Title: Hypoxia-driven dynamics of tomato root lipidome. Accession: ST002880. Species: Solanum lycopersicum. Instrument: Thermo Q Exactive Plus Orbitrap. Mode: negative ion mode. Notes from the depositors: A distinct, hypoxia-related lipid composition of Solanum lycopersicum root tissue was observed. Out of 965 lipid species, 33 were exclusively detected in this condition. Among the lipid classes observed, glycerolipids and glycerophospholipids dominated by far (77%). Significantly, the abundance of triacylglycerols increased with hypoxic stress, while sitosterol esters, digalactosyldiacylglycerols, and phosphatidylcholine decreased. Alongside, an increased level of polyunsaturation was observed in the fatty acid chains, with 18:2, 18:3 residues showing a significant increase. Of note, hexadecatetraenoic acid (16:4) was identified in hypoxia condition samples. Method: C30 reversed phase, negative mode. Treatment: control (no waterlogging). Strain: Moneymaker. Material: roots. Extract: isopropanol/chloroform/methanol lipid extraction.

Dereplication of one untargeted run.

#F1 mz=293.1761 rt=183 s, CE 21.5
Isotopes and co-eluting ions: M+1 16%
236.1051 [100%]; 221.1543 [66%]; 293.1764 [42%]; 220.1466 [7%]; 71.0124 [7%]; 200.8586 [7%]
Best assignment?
Composition C17H25O4-; not identified further. Estimated probability 1.00.
Annotated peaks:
m/z 221.1543 C14H21O2- loss of C3H4O2
m/z 236.1051 C13H16O4-•
m/z 293.1764 C17H25O4- precursor

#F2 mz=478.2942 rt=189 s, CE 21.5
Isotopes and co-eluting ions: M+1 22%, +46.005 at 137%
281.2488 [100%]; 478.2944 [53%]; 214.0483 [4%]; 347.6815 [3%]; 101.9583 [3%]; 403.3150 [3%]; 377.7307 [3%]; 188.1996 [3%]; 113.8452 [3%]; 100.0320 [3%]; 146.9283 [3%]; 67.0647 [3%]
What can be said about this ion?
lysophosphatidylethanolamine; LPE 18:1; C23H46NO7P; [M-H]-.
Annotated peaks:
m/z 281.2488 C18H33O2-
m/z 478.2944 C23H45NO7P- precursor

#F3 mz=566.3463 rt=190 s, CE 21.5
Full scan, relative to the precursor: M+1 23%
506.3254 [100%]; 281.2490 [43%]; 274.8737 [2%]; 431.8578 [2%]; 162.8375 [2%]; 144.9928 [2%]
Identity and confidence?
Fragments are those of a lysophosphatidylcholine. Mass fits LPC 18:1, C26H52NO7P, as [M+HCOO]-. The chain is known only by its carbons and double bonds.
Annotated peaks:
m/z 281.2490 C18H33O2-
m/z 506.3254 C25H49NO7P- loss of C2H4O2

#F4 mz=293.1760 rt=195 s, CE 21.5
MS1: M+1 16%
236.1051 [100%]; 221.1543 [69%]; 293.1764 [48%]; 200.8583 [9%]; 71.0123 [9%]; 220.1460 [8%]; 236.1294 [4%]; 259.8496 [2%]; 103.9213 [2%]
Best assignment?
C17H25O4-; most likely C17H26O4 as [M-H]-. No structure assigned. Estimated probability 0.99.
Ranked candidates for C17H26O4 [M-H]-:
CC(C)(C)C1=CC(O)(CCC(=O)O)C=C(C(C)(C)C)C1=O (0.37)
CCOC(=O)C1=CC(O)(C(C)(C)C)C(=O)C(C(C)(C)C)=C1 (0.04)
(3,5-ditert-butyl-4-hydroxyphenyl) 3-hydroxypropanoate, CC(C)(C)c1cc(OC(=O)CCO)cc(C(C)(C)C)c1O (0.04)
not listed (0.55)
Annotated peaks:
m/z 221.1543 C14H21O2- loss of C3H4O2
m/z 236.1051 C13H16O4-•
m/z 293.1764 C17H25O4- precursor

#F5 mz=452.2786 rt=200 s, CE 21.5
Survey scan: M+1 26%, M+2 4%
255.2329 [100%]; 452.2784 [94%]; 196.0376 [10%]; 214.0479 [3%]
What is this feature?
Lipid: LPE 16:0 (C21H44NO7P, [M-H]-).
Annotated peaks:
m/z 196.0376 C5H11NO5P-
m/z 255.2329 C16H31O2-
m/z 452.2784 C21H43NO7P- precursor

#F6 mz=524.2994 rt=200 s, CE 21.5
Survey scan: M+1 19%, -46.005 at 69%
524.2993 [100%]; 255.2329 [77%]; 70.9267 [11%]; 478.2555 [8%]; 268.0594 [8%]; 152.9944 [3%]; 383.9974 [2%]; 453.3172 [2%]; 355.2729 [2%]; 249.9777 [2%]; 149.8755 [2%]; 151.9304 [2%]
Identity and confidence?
Composition C24H47NO9P-; not identified further. Estimated probability 0.95.
Annotated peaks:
m/z 255.2329 C16H31O2-
m/z 268.0594 C8H15NO7P-
m/z 524.2993 C24H47NO9P- precursor

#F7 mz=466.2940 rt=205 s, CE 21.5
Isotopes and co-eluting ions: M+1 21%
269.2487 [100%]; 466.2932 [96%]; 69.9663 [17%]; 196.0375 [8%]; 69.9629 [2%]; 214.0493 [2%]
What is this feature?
LPE 17:0, C22H46NO7P, [M-H]-; lysophosphatidylethanolamine by its class-specific fragments.
Annotated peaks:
m/z 196.0375 C5H11NO5P-
m/z 269.2487 C17H33O2-
m/z 466.2932 C22H45NO7P- precursor

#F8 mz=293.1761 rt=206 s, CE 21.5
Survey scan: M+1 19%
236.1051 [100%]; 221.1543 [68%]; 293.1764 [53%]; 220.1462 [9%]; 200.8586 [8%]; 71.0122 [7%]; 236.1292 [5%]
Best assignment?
C17H25O4-; most likely C17H26O4 as [M-H]-. No structure assigned. Estimated probability 0.99.
Ranked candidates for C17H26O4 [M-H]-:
CC(C)(C)C1=CC(O)(CCC(=O)O)C=C(C(C)(C)C)C1=O (0.37)
CCOC(=O)C1=CC(O)(C(C)(C)C)C(=O)C(C(C)(C)C)=C1 (0.04)
(3,5-ditert-butyl-4-hydroxyphenyl) 3-hydroxypropanoate, CC(C)(C)c1cc(OC(=O)CCO)cc(C(C)(C)C)c1O (0.04)
not listed (0.55)
Annotated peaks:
m/z 221.1543 C14H21O2- loss of C3H4O2
m/z 236.1051 C13H16O4-•
m/z 293.1764 C17H25O4- precursor

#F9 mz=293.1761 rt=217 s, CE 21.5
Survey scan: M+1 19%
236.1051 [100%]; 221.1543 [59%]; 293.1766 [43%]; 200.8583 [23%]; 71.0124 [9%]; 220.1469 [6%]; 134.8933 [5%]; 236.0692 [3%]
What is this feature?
C17H25O4-; most likely C17H26O4 as [M-H]-. No structure assigned. Estimated probability 0.98.
Ranked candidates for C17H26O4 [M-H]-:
CC(C)(C)C1=CC(O)(CCC(=O)O)C=C(C(C)(C)C)C1=O (0.36)
CCOC(=O)C1=CC(O)(C(C)(C)C)C(=O)C(C(C)(C)C)=C1 (0.04)
(3,5-ditert-butyl-4-hydroxyphenyl) 3-hydroxypropanoate, CC(C)(C)c1cc(OC(=O)CCO)cc(C(C)(C)C)c1O (0.04)
not listed (0.56)
Annotated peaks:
m/z 221.1543 C14H21O2- loss of C3H4O2
m/z 236.1051 C13H16O4-•
m/z 293.1766 C17H25O4- precursor

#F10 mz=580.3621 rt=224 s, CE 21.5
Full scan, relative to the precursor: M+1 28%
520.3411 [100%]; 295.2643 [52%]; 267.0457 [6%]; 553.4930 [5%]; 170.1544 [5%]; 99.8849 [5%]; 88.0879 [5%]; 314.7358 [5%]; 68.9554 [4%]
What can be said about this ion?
Level 3: LPC 19:1 | C27H54NO7P | [M+HCOO]-.
Annotated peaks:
m/z 170.1544 C10H20NO-
m/z 295.2643 C19H35O2-
m/z 520.3411 C26H51NO7P- loss of C2H4O2

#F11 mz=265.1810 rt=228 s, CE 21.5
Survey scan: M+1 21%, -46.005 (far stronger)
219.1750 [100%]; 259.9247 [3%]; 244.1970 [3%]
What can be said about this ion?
Composition C16H25O3-; not identified further. Estimated probability 0.99.
Annotated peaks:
m/z 219.1750 C15H23O- loss of CH2O2

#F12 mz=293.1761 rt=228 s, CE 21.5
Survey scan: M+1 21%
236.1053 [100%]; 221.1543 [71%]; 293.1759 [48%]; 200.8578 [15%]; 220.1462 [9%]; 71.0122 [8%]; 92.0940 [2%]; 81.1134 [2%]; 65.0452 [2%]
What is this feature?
C17H25O4-; most likely C17H26O4 as [M-H]-. No structure assigned. Estimated probability 0.98.
Ranked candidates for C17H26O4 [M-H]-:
CC(C)(C)C1=CC(O)(CCC(=O)O)C=C(C(C)(C)C)C1=O (0.37)
CCOC(=O)C1=CC(O)(C(C)(C)C)C(=O)C(C(C)(C)C)=C1 (0.04)
(3,5-ditert-butyl-4-hydroxyphenyl) 3-hydroxypropanoate, CC(C)(C)c1cc(OC(=O)CCO)cc(C(C)(C)C)c1O (0.04)
not listed (0.55)
Annotated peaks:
m/z 221.1543 C14H21O2- loss of C3H4O2
m/z 236.1053 C13H16O4-•
m/z 293.1759 C17H25O4- precursor
